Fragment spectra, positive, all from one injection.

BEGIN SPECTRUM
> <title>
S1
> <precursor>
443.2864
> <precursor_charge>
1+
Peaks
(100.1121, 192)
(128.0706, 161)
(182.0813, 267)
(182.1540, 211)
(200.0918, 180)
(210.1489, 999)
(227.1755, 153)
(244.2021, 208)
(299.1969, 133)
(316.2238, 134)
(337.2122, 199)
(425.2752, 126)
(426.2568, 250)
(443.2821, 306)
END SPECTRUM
Likely formula C21H38N4O6 ([M+H]+, ion C21H39N4O6+). Class: Carboxylic acids and derivatives. Estimated probability 0.88. It comes off at 220 s.
Annotated peaks: 443.2821: C21H39N4O6+ precursor; 425.2752: C21H37N4O5+ (loss of H2O); 337.2122: C18H29N2O4+; 316.2238: C15H30N3O4+; 299.1969: C15H27N2O4+; 244.2021: C12H26N3O2+; 227.1755: C12H23N2O2+; 210.1489: C12H20NO2+; 200.0918: C9H14NO4+; 182.1540: C11H20NO+; 182.0813: C9H12NO3+; 128.0706: C6H10NO2+; 100.1121: C6H14N+

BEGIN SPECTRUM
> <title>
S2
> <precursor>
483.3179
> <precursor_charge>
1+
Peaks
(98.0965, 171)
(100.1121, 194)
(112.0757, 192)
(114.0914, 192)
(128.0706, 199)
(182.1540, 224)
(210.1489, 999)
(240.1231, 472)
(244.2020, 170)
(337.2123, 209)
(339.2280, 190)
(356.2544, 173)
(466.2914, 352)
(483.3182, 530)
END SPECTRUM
The ion is C24H43N4O6+. Estimated probability 0.97. It comes off at 249 s.
Annotated peaks: 483.3182: C24H43N4O6+ precursor; 466.2914: C24H40N3O6+ (loss of NH3); 356.2544: C18H34N3O4+; 339.2280: C18H31N2O4+; 337.2123: C18H29N2O4+; 244.2020: C12H26N3O2+; 240.1231: C12H18NO4+; 210.1489: C12H20NO2+; 182.1540: C11H20NO+; 128.0706: C6H10NO2+; 114.0914: C6H12NO+; 112.0757: C6H10NO+; 100.1121: C6H14N+; 98.0965: C6H12N+

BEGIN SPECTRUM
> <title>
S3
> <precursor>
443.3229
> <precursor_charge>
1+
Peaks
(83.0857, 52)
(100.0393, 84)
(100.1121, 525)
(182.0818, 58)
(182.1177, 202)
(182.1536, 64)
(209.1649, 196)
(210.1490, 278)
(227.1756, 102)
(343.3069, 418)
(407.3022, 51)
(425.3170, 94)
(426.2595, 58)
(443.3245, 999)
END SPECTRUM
Likely formula C22H42N4O5 ([M+H]+, ion C22H43N4O5+). Class: Fatty Acyls. Estimated probability 0.95. It comes off at 210 s.
Annotated peaks: 443.3245: C22H43N4O5+ precursor; 407.3022: C22H39N4O3+ (loss of 2 H2O); 343.3069: C18H39N4O2+; 227.1756: C12H23N2O2+; 210.1490: C12H20NO2+; 209.1649: C12H21N2O+; 182.1536: C11H20NO+; 182.1177: C10H16NO2+; 182.0818: C9H12NO3+; 100.1121: C6H14N+; 100.0393: C4H6NO2+; 83.0857: C6H11+
Structure candidates for C22H42N4O5 [M+H]+, most likely first: NCCCCCCNC(=O)CCCCC(=O)NCCCCCCNC(=O)CCC(=O)O (in silico) 15%; something else 85%

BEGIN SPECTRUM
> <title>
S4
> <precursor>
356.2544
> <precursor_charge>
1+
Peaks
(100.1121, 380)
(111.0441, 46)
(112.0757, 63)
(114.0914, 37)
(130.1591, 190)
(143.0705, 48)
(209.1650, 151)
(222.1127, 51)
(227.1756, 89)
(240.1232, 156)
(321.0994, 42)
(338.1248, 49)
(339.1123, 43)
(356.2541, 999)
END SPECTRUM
Tentative composition C18H34N3O4+. Estimated probability 0.72. It comes off at 166 s.
Annotated peaks: 356.2541: C18H34N3O4+ precursor; 240.1232: C12H18NO4+; 227.1756: C12H23N2O2+; 209.1650: C12H21N2O+; 143.0705: C7H11O3+; 130.1591: C8H20N+; 114.0914: C6H12NO+; 112.0757: C6H10NO+; 111.0441: C6H7O2+; 100.1121: C6H14N+

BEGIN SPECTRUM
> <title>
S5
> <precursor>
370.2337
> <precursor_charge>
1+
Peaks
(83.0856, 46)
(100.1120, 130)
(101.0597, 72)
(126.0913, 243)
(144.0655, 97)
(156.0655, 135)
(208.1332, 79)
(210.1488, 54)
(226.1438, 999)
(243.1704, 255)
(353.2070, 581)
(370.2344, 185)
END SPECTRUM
The ion is C18H32N3O5+. Estimated probability 0.91. It comes off at 222 s.
Annotated peaks: 370.2344: C18H32N3O5+ precursor; 353.2070: C18H29N2O5+ (loss of NH3); 243.1704: C12H23N2O3+; 226.1438: C12H20NO3+; 210.1488: C12H20NO2+; 208.1332: C12H18NO2+; 156.0655: C7H10NO3+; 144.0655: C6H10NO3+; 126.0913: C7H12NO+; 101.0597: C5H9O2+; 100.1120: C6H14N+; 83.0856: C6H11+

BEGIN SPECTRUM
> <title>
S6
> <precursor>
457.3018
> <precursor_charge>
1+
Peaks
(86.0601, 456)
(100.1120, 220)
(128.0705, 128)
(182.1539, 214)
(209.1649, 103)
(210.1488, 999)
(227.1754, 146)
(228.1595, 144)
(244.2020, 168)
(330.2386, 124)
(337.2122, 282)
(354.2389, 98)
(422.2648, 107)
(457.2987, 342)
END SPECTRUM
Likely formula C22H40N4O6 ([M+H]+, ion C22H41N4O6+). Class: Carboxylic acids and derivatives. Estimated probability 0.98. It comes off at 231 s.
Annotated peaks: 457.2987: C22H41N4O6+ precursor; 422.2648: C22H36N3O5+ (loss of H2O + NH3); 354.2389: C18H32N3O4+; 337.2122: C18H29N2O4+; 330.2386: C16H32N3O4+; 244.2020: C12H26N3O2+; 228.1595: C12H22NO3+; 227.1754: C12H23N2O2+; 210.1488: C12H20NO2+; 209.1649: C12H21N2O+; 182.1539: C11H20NO+; 128.0705: C6H10NO2+; 100.1120: C6H14N+; 86.0601: C4H8NO+
Structure candidates for C22H40N4O6 [M+H]+, most likely first: NC(=O)CCCCC(=O)NCCCCCCNC(=O)CCCCC(=O)NCCCC(=O)O (in silico) 16%; something else 84%

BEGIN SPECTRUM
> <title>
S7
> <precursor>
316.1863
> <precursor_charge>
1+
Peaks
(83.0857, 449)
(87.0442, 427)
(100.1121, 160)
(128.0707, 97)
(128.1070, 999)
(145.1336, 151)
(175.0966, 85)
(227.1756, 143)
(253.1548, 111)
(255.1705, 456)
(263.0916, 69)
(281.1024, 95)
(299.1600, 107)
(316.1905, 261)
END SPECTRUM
The ion is C14H26N3O5+. Class: Carboxylic acids and derivatives. Estimated probability 0.98. It comes off at 171 s.
Annotated peaks: 316.1905: C14H26N3O5+ precursor; 299.1600: C14H23N2O5+ (loss of NH3); 255.1705: C13H23N2O3+ (loss of CH3NO2); 253.1548: C13H21N2O3+ (loss of CH5NO2); 227.1756: C12H23N2O2+ (loss of C2H3NO3); 175.0966: C8H15O4+; 145.1336: C7H17N2O+; 128.1070: C7H14NO+; 128.0707: C6H10NO2+; 100.1121: C6H14N+; 87.0442: C4H7O2+; 83.0857: C6H11+

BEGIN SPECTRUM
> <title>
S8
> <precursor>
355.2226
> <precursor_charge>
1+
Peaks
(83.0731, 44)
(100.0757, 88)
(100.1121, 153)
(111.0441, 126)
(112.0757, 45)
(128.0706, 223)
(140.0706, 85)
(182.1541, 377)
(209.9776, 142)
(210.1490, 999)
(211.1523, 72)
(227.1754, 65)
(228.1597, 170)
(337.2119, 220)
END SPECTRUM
The ion is C18H31N2O5+. Estimated probability 0.99. It comes off at 233 s.
Annotated peaks: 337.2119: C18H29N2O4+ (loss of H2O); 228.1597: C12H22NO3+; 227.1754: C12H23N2O2+; 210.1490: C12H20NO2+; 182.1541: C11H20NO+; 140.0706: C7H10NO2+; 128.0706: C6H10NO2+; 112.0757: C6H10NO+; 111.0441: C6H7O2+; 100.1121: C6H14N+; 100.0757: C5H10NO+

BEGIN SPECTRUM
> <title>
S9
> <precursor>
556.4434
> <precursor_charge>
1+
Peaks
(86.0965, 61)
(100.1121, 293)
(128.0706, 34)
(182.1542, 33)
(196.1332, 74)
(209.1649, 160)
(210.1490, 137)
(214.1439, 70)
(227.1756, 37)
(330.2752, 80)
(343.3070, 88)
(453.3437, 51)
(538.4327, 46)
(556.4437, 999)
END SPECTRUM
Likely formula C29H57N5O5 ([M+H]+, ion C29H58N5O5+). Class: Fatty Acyls. Estimated probability 0.99. It comes off at 243 s.
Annotated peaks: 556.4437: C29H58N5O5+ precursor; 538.4327: C29H56N5O4+ (loss of H2O); 453.3437: C24H45N4O4+; 343.3070: C18H39N4O2+; 330.2752: C17H36N3O3+; 227.1756: C12H23N2O2+; 214.1439: C11H20NO3+; 210.1490: C12H20NO2+; 209.1649: C12H21N2O+; 196.1332: C11H18NO2+; 182.1542: C11H20NO+; 128.0706: C6H10NO2+; 100.1121: C6H14N+; 86.0965: C5H12N+

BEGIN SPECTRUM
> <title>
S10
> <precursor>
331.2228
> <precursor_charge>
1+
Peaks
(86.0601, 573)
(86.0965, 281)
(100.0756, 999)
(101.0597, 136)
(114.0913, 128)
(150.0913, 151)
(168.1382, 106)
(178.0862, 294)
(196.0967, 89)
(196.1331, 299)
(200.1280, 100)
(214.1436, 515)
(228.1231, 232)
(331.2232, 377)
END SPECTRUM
Likely formula C16H30N2O5 ([M+H]+, ion C16H31N2O5+). Estimated probability 0.91. It comes off at 213 s.
Annotated peaks: 331.2232: C16H31N2O5+ precursor; 228.1231: C11H18NO4+; 214.1436: C11H20NO3+; 200.1280: C10H18NO3+; 196.1331: C11H18NO2+; 178.0862: C10H12NO2+; 168.1382: C10H18NO+; 150.0913: C9H12NO+; 114.0913: C6H12NO+; 101.0597: C5H9O2+; 100.0756: C5H10NO+; 86.0965: C5H12N+; 86.0601: C4H8NO+

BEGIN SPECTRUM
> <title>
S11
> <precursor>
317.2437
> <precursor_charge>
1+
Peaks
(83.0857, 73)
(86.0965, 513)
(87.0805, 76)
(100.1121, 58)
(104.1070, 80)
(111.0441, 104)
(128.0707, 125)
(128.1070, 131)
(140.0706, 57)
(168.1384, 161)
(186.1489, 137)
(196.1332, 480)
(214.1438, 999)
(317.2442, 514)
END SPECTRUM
Likely formula C16H32N2O4 ([M+H]+, ion C16H33N2O4+). Class: Fatty Acyls. Estimated probability 0.89. It comes off at 214 s.
Annotated peaks: 317.2442: C16H33N2O4+ precursor; 214.1438: C11H20NO3+; 186.1489: C10H20NO2+; 168.1384: C10H18NO+; 140.0706: C7H10NO2+; 128.1070: C7H14NO+; 128.0707: C6H10NO2+; 111.0441: C6H7O2+; 104.1070: C5H14NO+; 100.1121: C6H14N+; 87.0805: C5H11O+; 86.0965: C5H12N+; 83.0857: C6H11+
Structure candidates for C16H32N2O4 [M+H]+, most likely first: O=C(CCCCC(=O)NCCCCCO)NCCCCCO (in silico) 15%; something else 85%

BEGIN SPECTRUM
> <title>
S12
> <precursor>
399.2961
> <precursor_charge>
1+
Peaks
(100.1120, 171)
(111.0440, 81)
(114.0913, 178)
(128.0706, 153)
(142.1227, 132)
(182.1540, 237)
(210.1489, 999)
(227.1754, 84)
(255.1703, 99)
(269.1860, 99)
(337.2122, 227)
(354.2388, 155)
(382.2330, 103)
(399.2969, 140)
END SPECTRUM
Likely formula C20H38N4O4 ([M+H]+, ion C20H39N4O4+). Estimated probability 0.91. It comes off at 239 s.
Annotated peaks: 399.2969: C20H39N4O4+ precursor; 354.2388: C18H32N3O4+ (loss of C2H7N); 269.1860: C14H25N2O3+; 255.1703: C13H23N2O3+; 227.1754: C12H23N2O2+; 210.1489: C12H20NO2+; 182.1540: C11H20NO+; 142.1227: C8H16NO+; 128.0706: C6H10NO2+; 114.0913: C6H12NO+; 111.0440: C6H7O2+; 100.1120: C6H14N+

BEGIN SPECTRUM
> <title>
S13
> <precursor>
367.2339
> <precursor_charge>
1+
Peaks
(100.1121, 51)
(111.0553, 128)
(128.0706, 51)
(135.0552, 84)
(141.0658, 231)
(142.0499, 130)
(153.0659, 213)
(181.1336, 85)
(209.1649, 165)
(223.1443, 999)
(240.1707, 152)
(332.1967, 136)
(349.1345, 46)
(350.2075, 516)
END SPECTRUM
Likely formula C18H30N4O4 ([M+H]+, ion C18H31N4O4+). Estimated probability 0.72. It comes off at 238 s.
Annotated peaks: 350.2075: C18H28N3O4+ (loss of NH3); 332.1967: C18H26N3O3+ (loss of H2O + NH3); 240.1707: C12H22N3O2+; 223.1443: C12H19N2O2+; 209.1649: C12H21N2O+; 181.1336: C10H17N2O+; 153.0659: C7H9N2O2+; 142.0499: C6H8NO3+; 141.0658: C6H9N2O2+; 135.0552: C7H7N2O+; 128.0706: C6H10NO2+; 111.0553: C5H7N2O+; 100.1121: C6H14N+

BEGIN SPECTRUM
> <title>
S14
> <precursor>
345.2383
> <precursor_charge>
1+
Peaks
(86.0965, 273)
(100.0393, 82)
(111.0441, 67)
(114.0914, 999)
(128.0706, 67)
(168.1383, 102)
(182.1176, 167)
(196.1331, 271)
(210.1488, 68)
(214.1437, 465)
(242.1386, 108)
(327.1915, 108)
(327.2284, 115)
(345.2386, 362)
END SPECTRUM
Likely formula C17H32N2O5 ([M+H]+, ion C17H33N2O5+). Class: Fatty Acyls. Estimated probability 0.96. It comes off at 238 s.
Annotated peaks: 345.2386: C17H33N2O5+ precursor; 327.2284: C17H31N2O4+ (loss of H2O); 242.1386: C12H20NO4+; 214.1437: C11H20NO3+; 210.1488: C12H20NO2+; 196.1331: C11H18NO2+; 182.1176: C10H16NO2+; 168.1383: C10H18NO+; 128.0706: C6H10NO2+; 114.0914: C6H12NO+; 111.0441: C6H7O2+; 100.0393: C4H6NO2+; 86.0965: C5H12N+

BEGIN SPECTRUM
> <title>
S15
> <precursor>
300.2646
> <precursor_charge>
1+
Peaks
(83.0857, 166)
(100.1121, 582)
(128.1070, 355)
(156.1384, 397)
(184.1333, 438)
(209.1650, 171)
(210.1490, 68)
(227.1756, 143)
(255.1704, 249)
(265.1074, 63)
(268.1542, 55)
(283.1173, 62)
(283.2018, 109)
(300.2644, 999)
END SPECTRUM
Likely formula C16H33N3O2 ([M+H]+, ion C16H34N3O2+). Estimated probability 0.91. It comes off at 230 s.
Annotated peaks: 300.2644: C16H34N3O2+ precursor; 227.1756: C12H23N2O2+ (loss of C4H11N); 184.1333: C10H18NO2+; 156.1384: C9H18NO+; 128.1070: C7H14NO+; 100.1121: C6H14N+; 83.0857: C6H11+
Structure candidates for C16H33N3O2 [M+H]+, most likely first: CCCCNC(=O)CCCCC(=O)NCCCCCCN (in silico) 17%; something else 83%

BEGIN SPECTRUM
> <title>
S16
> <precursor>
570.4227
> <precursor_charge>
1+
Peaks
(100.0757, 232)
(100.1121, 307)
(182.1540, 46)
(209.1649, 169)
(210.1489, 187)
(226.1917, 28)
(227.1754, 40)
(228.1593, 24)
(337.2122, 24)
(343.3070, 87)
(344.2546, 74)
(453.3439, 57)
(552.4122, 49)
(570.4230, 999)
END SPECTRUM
Likely formula C29H55N5O6 ([M+H]+, ion C29H56N5O6+). Estimated probability 0.99. It comes off at 243 s.
Annotated peaks: 570.4230: C29H56N5O6+ precursor; 552.4122: C29H54N5O5+ (loss of H2O); 453.3439: C24H45N4O4+; 344.2546: C17H34N3O4+; 343.3070: C18H39N4O2+; 337.2122: C18H29N2O4+; 228.1593: C12H22NO3+; 227.1754: C12H23N2O2+; 226.1917: C12H24N3O+; 210.1489: C12H20NO2+; 209.1649: C12H21N2O+; 182.1540: C11H20NO+; 100.1121: C6H14N+; 100.0757: C5H10NO+

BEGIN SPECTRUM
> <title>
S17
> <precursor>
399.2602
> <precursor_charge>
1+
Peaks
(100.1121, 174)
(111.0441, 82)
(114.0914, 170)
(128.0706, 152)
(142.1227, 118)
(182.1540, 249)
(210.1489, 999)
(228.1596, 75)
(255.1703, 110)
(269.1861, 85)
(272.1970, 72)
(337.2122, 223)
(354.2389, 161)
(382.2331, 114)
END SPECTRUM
Likely formula C19H34N4O5 ([M+H]+, ion C19H35N4O5+). Class: Carboxylic acids and derivatives. Estimated probability 0.87. It comes off at 234 s.
Annotated peaks: 382.2331: C19H32N3O5+ (loss of NH3); 354.2389: C18H32N3O4+ (loss of CH3NO); 337.2122: C18H29N2O4+ (loss of CH6N2O); 272.1970: C13H26N3O3+; 269.1861: C14H25N2O3+; 255.1703: C13H23N2O3+; 228.1596: C12H22NO3+; 210.1489: C12H20NO2+; 182.1540: C11H20NO+; 142.1227: C8H16NO+; 128.0706: C6H10NO2+; 114.0914: C6H12NO+; 111.0441: C6H7O2+; 100.1121: C6H14N+

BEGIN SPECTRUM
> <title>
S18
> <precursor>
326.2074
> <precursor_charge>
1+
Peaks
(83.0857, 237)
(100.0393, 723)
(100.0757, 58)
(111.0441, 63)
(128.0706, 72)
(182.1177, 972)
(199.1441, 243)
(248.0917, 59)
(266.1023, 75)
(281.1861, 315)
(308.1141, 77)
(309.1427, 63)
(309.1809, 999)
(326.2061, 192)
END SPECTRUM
The ion is C16H28N3O4+. Class: Carboxylic acids and derivatives. Estimated probability 0.98. It comes off at 236 s.
Annotated peaks: 326.2061: C16H28N3O4+ precursor; 309.1809: C16H25N2O4+ (loss of NH3); 281.1861: C15H25N2O3+ (loss of CH3NO); 199.1441: C10H19N2O2+; 182.1177: C10H16NO2+; 128.0706: C6H10NO2+; 111.0441: C6H7O2+; 100.0757: C5H10NO+; 100.0393: C4H6NO2+; 83.0857: C6H11+

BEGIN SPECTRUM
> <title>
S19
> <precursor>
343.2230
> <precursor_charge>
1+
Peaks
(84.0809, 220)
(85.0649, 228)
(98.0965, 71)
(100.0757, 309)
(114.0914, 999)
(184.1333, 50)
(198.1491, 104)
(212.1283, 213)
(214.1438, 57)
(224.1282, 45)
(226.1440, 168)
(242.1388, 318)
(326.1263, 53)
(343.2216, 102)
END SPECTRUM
Likely formula C17H30N2O5 ([M+H]+, ion C17H31N2O5+). Estimated probability 0.91. It comes off at 250 s.
Annotated peaks: 343.2216: C17H31N2O5+ precursor; 242.1388: C12H20NO4+; 226.1440: C12H20NO3+; 224.1282: C12H18NO3+; 214.1438: C11H20NO3+; 212.1283: C11H18NO3+; 198.1491: C11H20NO2+; 184.1333: C10H18NO2+; 114.0914: C6H12NO+; 100.0757: C5H10NO+; 98.0965: C6H12N+; 85.0649: C5H9O+; 84.0809: C5H10N+

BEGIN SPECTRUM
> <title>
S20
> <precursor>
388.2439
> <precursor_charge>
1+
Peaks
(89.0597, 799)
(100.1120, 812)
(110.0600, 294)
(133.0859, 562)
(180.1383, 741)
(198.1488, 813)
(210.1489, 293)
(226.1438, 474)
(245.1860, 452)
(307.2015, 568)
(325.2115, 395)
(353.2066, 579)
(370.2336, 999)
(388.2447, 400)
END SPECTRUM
The ion is C18H34N3O6+. Estimated probability 0.95. It comes off at 222 s.
Annotated peaks: 388.2447: C18H34N3O6+ precursor; 370.2336: C18H32N3O5+ (loss of H2O); 353.2066: C18H29N2O5+ (loss of H2O + NH3); 325.2115: C17H29N2O4+ (loss of CH5NO2); 307.2015: C17H27N2O3+ (loss of CH7NO3); 245.1860: C12H25N2O3+; 226.1438: C12H20NO3+; 210.1489: C12H20NO2+; 198.1488: C11H20NO2+; 180.1383: C11H18NO+; 133.0859: C6H13O3+; 110.0600: C6H8NO+; 100.1120: C6H14N+; 89.0597: C4H9O2+

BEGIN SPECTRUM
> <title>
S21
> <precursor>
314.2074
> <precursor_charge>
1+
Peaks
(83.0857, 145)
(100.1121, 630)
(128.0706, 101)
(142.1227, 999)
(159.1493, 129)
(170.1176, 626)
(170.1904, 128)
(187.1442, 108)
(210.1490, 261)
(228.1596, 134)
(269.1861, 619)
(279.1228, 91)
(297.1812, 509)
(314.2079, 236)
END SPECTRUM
The ion is C15H28N3O4+. Estimated probability 0.99. It comes off at 240 s.
Annotated peaks: 314.2079: C15H28N3O4+ precursor; 297.1812: C15H25N2O4+ (loss of NH3); 269.1861: C14H25N2O3+ (loss of CH3NO); 228.1596: C12H22NO3+ (loss of C3H6N2O); 210.1490: C12H20NO2+; 187.1442: C9H19N2O2+; 170.1904: C11H24N+; 170.1176: C9H16NO2+; 159.1493: C8H19N2O+; 142.1227: C8H16NO+; 128.0706: C6H10NO2+; 100.1121: C6H14N+; 83.0857: C6H11+

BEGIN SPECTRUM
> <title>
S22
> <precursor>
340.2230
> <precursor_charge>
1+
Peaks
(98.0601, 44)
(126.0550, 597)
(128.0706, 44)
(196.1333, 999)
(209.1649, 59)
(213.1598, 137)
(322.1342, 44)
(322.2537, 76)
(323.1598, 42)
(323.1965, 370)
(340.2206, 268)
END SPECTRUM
The ion is C17H30N3O4+. Estimated probability 0.91. It comes off at 232 s.
Annotated peaks: 340.2206: C17H30N3O4+ precursor; 323.1965: C17H27N2O4+ (loss of NH3); 213.1598: C11H21N2O2+; 209.1649: C12H21N2O+; 196.1333: C11H18NO2+; 128.0706: C6H10NO2+; 126.0550: C6H8NO2+; 98.0601: C5H8NO+

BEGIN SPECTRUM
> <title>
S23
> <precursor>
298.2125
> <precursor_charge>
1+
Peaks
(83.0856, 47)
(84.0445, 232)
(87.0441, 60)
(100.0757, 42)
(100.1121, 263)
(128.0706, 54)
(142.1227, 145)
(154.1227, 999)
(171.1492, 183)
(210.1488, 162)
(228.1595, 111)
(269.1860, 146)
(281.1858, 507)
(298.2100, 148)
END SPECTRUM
The ion is C15H28N3O3+. Estimated probability 0.97. It comes off at 227 s.
Annotated peaks: 298.2100: C15H28N3O3+ precursor; 281.1858: C15H25N2O3+ (loss of NH3); 269.1860: C14H25N2O3+ (loss of CH3N); 228.1595: C12H22NO3+ (loss of C3H6N2); 210.1488: C12H20NO2+ (loss of C3H8N2O); 171.1492: C9H19N2O+; 154.1227: C9H16NO+; 142.1227: C8H16NO+; 128.0706: C6H10NO2+; 100.1121: C6H14N+; 100.0757: C5H10NO+; 87.0441: C4H7O2+; 84.0445: C4H6NO+; 83.0856: C6H11+

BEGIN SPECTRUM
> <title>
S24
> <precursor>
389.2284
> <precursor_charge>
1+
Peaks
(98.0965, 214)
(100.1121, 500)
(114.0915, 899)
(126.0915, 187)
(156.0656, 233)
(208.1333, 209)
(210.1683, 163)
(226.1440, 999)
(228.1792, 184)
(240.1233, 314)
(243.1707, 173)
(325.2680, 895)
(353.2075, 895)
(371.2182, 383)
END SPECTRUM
Tentative composition C18H33N2O7+. Estimated probability 0.54. It comes off at 250 s.
Annotated peaks: 371.2182: C18H31N2O6+ (loss of H2O); 353.2075: C18H29N2O5+ (loss of 2 H2O); 243.1707: C12H23N2O3+; 240.1233: C12H18NO4+; 226.1440: C12H20NO3+; 208.1333: C12H18NO2+; 156.0656: C7H10NO3+; 126.0915: C7H12NO+; 114.0915: C6H12NO+; 100.1121: C6H14N+; 98.0965: C6H12N+
Structure candidates for C18H32N2O7 [M+H]+, most likely first: COC(C(=O)NC1CCC(O)CN(C)C1=O)C(O)C(O)C(O)C=CC(C)C 29%; COC(C(=O)NC1CCC(O)CN=C1O)C(O)C(O)C(O)C=CC(C)(C)C 12%; something else 59%

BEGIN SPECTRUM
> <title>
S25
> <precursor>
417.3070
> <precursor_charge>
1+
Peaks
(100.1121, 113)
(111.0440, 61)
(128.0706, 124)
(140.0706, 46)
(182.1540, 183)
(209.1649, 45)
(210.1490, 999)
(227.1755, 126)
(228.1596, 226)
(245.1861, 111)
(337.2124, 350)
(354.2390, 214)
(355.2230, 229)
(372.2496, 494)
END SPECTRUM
The ion is C20H41N4O5+. This ion alone may not settle the call. Estimated probability 0.92. It comes off at 239 s.
Annotated peaks: 372.2496: C18H34N3O5+ (loss of C2H7N); 354.2390: C18H32N3O4+ (loss of C2H9NO); 245.1861: C12H25N2O3+; 228.1596: C12H22NO3+; 227.1755: C12H23N2O2+; 210.1490: C12H20NO2+; 209.1649: C12H21N2O+; 182.1540: C11H20NO+; 140.0706: C7H10NO2+; 128.0706: C6H10NO2+; 111.0440: C6H7O2+; 100.1121: C6H14N+

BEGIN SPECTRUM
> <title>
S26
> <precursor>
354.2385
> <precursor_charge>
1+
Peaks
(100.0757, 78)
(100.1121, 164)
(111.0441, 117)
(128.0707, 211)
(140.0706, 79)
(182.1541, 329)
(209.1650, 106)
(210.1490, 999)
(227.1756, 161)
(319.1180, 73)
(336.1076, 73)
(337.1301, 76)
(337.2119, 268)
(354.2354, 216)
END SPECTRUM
The ion is C18H32N3O4+. Estimated probability 0.99. Co-elutes with S25, which gives this ion as a fragment: possibly formed in the source. It comes off at 239 s.
Annotated peaks: 354.2354: C18H32N3O4+ precursor; 337.2119: C18H29N2O4+ (loss of NH3); 227.1756: C12H23N2O2+; 210.1490: C12H20NO2+; 209.1650: C12H21N2O+; 182.1541: C11H20NO+; 140.0706: C7H10NO2+; 128.0707: C6H10NO2+; 111.0441: C6H7O2+; 100.1121: C6H14N+; 100.0757: C5H10NO+

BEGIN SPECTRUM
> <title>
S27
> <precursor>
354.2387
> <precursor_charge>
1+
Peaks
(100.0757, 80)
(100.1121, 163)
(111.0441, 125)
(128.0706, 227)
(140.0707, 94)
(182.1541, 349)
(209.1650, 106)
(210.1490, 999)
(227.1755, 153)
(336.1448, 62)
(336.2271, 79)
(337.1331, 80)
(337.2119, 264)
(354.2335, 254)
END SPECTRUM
The ion is C18H32N3O4+. Estimated probability 0.99. It comes off at 203 s.
Annotated peaks: 337.2119: C18H29N2O4+ (loss of NH3); 227.1755: C12H23N2O2+; 210.1490: C12H20NO2+; 209.1650: C12H21N2O+; 182.1541: C11H20NO+; 140.0707: C7H10NO2+; 128.0706: C6H10NO2+; 111.0441: C6H7O2+; 100.1121: C6H14N+; 100.0757: C5H10NO+

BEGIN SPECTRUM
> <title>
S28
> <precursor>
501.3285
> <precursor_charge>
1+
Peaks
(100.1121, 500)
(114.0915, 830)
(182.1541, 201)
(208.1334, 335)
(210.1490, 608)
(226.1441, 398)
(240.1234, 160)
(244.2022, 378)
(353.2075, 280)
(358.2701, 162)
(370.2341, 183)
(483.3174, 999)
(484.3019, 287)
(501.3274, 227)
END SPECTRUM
Likely formula C24H44N4O7 ([M+H]+, ion C24H45N4O7+). Estimated probability 0.86. It comes off at 249 s.
Annotated peaks: 501.3274: C24H45N4O7+ precursor; 484.3019: C24H42N3O7+ (loss of NH3); 483.3174: C24H43N4O6+ (loss of H2O); 370.2341: C18H32N3O5+; 358.2701: C18H36N3O4+; 353.2075: C18H29N2O5+; 244.2022: C12H26N3O2+; 240.1234: C12H18NO4+; 226.1441: C12H20NO3+; 210.1490: C12H20NO2+; 208.1334: C12H18NO2+; 182.1541: C11H20NO+; 114.0915: C6H12NO+; 100.1121: C6H14N+

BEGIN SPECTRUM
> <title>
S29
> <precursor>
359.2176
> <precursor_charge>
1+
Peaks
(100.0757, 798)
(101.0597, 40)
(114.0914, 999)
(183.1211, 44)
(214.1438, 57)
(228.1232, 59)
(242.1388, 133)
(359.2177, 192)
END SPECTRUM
Likely formula C17H30N2O6 ([M+H]+, ion C17H31N2O6+). Class: Carboxylic acids and derivatives. Estimated probability 0.96. It comes off at 238 s.
Annotated peaks: 359.2177: C17H31N2O6+ precursor; 242.1388: C12H20NO4+; 228.1232: C11H18NO4+; 214.1438: C11H20NO3+; 114.0914: C6H12NO+; 101.0597: C5H9O2+; 100.0757: C5H10NO+
Structure candidates for C17H30N2O6 [M+H]+, most likely first: O=C(O)CCCCCNC(=O)CCCCC(=O)NCCCCC(=O)O (in silico) 15%; something else 85%

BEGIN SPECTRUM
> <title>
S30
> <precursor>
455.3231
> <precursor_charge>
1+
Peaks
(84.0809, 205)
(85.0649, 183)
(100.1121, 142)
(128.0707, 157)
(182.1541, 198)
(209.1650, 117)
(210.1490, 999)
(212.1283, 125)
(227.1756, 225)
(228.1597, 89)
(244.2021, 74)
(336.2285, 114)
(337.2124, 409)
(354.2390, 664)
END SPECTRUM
Likely formula C23H42N4O5 ([M+H]+, ion C23H43N4O5+). Estimated probability 0.92. It comes off at 249 s.
Annotated peaks: 354.2390: C18H32N3O4+; 337.2124: C18H29N2O4+; 336.2285: C18H30N3O3+; 244.2021: C12H26N3O2+; 228.1597: C12H22NO3+; 227.1756: C12H23N2O2+; 212.1283: C11H18NO3+; 210.1490: C12H20NO2+; 209.1650: C12H21N2O+; 182.1541: C11H20NO+; 128.0707: C6H10NO2+; 100.1121: C6H14N+; 85.0649: C5H9O+; 84.0809: C5H10N+

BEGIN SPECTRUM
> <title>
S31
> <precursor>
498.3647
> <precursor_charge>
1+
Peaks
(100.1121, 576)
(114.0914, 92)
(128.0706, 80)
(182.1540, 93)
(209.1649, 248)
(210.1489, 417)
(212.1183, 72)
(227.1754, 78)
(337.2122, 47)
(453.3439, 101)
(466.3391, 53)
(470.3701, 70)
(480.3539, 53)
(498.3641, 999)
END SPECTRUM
Likely formula C25H47N5O5 ([M+H]+, ion C25H48N5O5+). Estimated probability 0.94. It comes off at 236 s.
Annotated peaks: 498.3641: C25H48N5O5+ precursor; 480.3539: C25H46N5O4+ (loss of H2O); 470.3701: C24H48N5O4+ (loss of CO); 466.3391: C24H44N5O4+ (loss of CH4O); 453.3439: C24H45N4O4+ (loss of CH3NO); 337.2122: C18H29N2O4+; 227.1754: C12H23N2O2+; 212.1183: C13H14N3+; 210.1489: C12H20NO2+; 209.1649: C12H21N2O+; 182.1540: C11H20NO+; 128.0706: C6H10NO2+; 114.0914: C6H12NO+; 100.1121: C6H14N+

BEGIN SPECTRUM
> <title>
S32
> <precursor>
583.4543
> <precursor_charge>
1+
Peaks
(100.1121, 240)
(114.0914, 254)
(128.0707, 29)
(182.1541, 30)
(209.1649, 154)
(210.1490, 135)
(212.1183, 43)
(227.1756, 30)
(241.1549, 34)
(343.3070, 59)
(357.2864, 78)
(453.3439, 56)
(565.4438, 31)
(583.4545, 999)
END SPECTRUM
Likely formula C30H58N6O5 ([M+H]+, ion C30H59N6O5+). Class: Carboxylic acids and derivatives. Estimated probability 0.86. It comes off at 235 s.
Annotated peaks: 583.4545: C30H59N6O5+ precursor; 565.4438: C30H57N6O4+ (loss of H2O); 453.3439: C24H45N4O4+; 357.2864: C18H37N4O3+; 343.3070: C18H39N4O2+; 241.1549: C12H21N2O3+; 227.1756: C12H23N2O2+; 212.1183: C13H14N3+; 210.1490: C12H20NO2+; 209.1649: C12H21N2O+; 182.1541: C11H20NO+; 128.0707: C6H10NO2+; 114.0914: C6H12NO+; 100.1121: C6H14N+

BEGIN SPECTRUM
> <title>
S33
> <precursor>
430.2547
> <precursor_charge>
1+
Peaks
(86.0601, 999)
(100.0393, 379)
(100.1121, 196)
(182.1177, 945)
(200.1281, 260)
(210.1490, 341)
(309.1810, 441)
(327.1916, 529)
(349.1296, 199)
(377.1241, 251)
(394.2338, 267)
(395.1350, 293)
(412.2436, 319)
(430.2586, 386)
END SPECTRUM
Likely formula C20H35N3O7 ([M+H]+, ion C20H36N3O7+). Class: Carboxylic acids and derivatives. Estimated probability 0.98. It comes off at 237 s.
Annotated peaks: 430.2586: C20H36N3O7+ precursor; 412.2436: C20H34N3O6+ (loss of H2O); 394.2338: C20H32N3O5+ (loss of 2 H2O); 327.1916: C16H27N2O5+; 309.1810: C16H25N2O4+; 210.1490: C12H20NO2+; 200.1281: C10H18NO3+; 182.1177: C10H16NO2+; 100.1121: C6H14N+; 100.0393: C4H6NO2+; 86.0601: C4H8NO+
Structure candidates for C20H35N3O7 [M+H]+, most likely first: O=C(O)CCCNC(=O)CCCCC(=O)NCCCCCCNC(=O)CCC(=O)O (in silico) 17%; something else 83%

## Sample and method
Source given for the study: environmental samples
MS platform: Q Exactive
Study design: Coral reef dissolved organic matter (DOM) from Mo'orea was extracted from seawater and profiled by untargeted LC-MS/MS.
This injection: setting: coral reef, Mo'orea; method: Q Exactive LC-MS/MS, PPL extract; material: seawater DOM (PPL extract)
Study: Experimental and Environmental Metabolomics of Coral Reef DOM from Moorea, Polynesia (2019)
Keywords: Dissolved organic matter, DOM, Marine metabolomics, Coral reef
